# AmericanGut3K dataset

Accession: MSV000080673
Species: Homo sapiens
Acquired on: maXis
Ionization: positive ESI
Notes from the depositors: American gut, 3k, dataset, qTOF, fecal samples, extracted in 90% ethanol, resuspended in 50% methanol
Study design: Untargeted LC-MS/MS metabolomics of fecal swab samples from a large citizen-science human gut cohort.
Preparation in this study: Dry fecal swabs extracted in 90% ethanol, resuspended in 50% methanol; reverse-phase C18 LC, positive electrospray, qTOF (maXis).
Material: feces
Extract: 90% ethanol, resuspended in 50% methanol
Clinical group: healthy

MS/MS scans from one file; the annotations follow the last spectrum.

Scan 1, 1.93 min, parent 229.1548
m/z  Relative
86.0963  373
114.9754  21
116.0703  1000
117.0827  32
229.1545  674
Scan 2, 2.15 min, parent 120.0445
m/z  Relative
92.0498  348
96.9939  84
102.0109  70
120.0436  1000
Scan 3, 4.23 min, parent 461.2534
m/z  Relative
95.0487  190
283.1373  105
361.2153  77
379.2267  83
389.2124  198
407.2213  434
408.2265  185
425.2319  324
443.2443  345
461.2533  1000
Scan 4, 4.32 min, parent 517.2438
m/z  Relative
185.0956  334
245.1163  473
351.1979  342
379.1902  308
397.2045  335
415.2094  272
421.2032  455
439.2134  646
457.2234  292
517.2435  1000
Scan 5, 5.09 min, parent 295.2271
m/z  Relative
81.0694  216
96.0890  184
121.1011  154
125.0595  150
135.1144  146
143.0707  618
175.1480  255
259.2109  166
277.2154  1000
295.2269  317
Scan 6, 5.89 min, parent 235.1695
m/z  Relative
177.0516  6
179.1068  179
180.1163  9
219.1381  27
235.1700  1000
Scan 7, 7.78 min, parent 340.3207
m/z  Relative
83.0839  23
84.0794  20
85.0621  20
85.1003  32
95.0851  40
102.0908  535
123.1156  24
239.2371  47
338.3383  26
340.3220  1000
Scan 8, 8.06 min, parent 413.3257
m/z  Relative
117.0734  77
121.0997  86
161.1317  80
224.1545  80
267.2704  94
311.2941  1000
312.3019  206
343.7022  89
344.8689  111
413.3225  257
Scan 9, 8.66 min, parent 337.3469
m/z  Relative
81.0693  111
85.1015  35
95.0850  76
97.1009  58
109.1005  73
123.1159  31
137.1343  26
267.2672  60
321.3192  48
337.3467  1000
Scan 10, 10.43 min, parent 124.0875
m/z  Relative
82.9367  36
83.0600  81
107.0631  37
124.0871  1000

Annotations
1 (229.1548): Likely formula C11H20N2O3 ([M+H]+, ion C11H21N2O3+). Likely class: Carboxylic acids and derivatives.
Peaks:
86.0963: C5H12N+ (C6H9NO3 lost)
116.0703: C5H10NO2+ (C6H11NO lost)
229.1545: C11H21N2O3+ (precursor)
Chance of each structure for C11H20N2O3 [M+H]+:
H-Ile-Pro-OH, CCC(C)C(N)C(=O)N1CCCC1C(=O)O 17%
Leucylproline, CC(C)CC(N)C(=O)N1CCCC1C(=O)O 14%
none of these 69%
2 (120.0445): Likely formula C7H5NO ([M+H]+, ion C7H6NO+).
Peaks:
92.0498: C6H6N+ (CO lost)
120.0436: C7H6NO+ (precursor)
Chance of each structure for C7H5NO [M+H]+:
2-Hydroxybenzonitrile, N#Cc1ccccc1O 30%
4-Hydroxybenzonitrile, N#Cc1ccc(O)cc1 8%
Anthranil, c1ccc2nocc2c1 8%
none of these 54%
3 (461.2534): Ion formula C26H37O7+; adduct and structure open.
Peaks:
95.0487: C6H7O+
361.2153: C25H29O2+ (CH8O5 lost)
379.2267: C25H31O3+ (CH6O4 lost)
389.2124: C26H29O3+ (H8O4 lost)
407.2213: C26H31O4+ (3 H2O lost)
425.2319: C26H33O5+ (2 H2O lost)
443.2443: C26H35O6+ (H2O lost)
461.2533: C26H37O7+ (precursor)
4 (517.2438): Likely formula C28H36O9 ([M+H]+, ion C28H37O9+).
Peaks:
185.0956: C13H13O+
245.1163: C15H17O3+
379.1902: C24H27O4+ (C4H10O5 lost)
415.2094: C24H31O6+ (C4H6O3 lost)
439.2134: C26H31O6+ (C2H6O3 lost)
457.2234: C26H33O7+ (C2H4O2 lost)
517.2435: C28H37O9+ (precursor)
5 (295.2271): Ion formula C18H31O3+; adduct and structure open.
Peaks:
81.0694: C6H9+
121.1011: C9H13+ (C9H18O3 lost)
125.0595: C7H9O2+ (C11H22O lost)
143.0707: C7H11O3+ (C11H20 lost)
175.1480: C13H19+ (C5H12O3 lost)
277.2154: C18H29O2+ (H2O lost)
295.2269: C18H31O3+ (precursor)
6 (235.1695): Likely formula C15H22O2 ([M+H]+, ion C15H23O2+).
Peaks:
179.1068: C11H15O2+ (C4H8 lost)
219.1381: C14H19O2+ (CH4 lost)
235.1700: C15H23O2+ (precursor)
Chance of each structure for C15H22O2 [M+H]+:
butyl 4-tert-butylbenzoate, CCCCOC(=O)c1ccc(C(C)(C)C)cc1 7%
butyl 3-tert-butylbenzoate, CCCCOC(=O)c1cccc(C(C)(C)C)c1 3%
none of these 90%
7 (340.3207): Ion formula C21H42NO2+; adduct and structure open.
Peaks:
85.1003: C6H13+
95.0851: C7H11+
102.0908: C5H12NO+
123.1156: C9H15+
239.2371: C16H31O+ (C5H11NO lost)
340.3220: C21H42NO2+ (precursor)
8 (413.3257): Ion formula C24H45O5+; adduct and structure open. This ion alone may not settle the call.
Peaks:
161.1317: C12H17+
311.2941: C20H39O2+ (C4H6O3 lost)
9 (337.3469): Best ion formula, uncertain: C23H45O+.
Peaks:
81.0693: C6H9+
85.1015: C6H13+
95.0850: C7H11+
97.1009: C7H13+
109.1005: C8H13+
123.1159: C9H15+
267.2672: C18H35O+ (C5H10 lost)
337.3467: C23H45O+ (precursor)
10 (124.0875): Ion formula C6H10N3+; adduct and structure open.
Peaks:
83.0600: C4H7N2+ (C2H3N lost)
124.0871: C6H10N3+ (precursor)
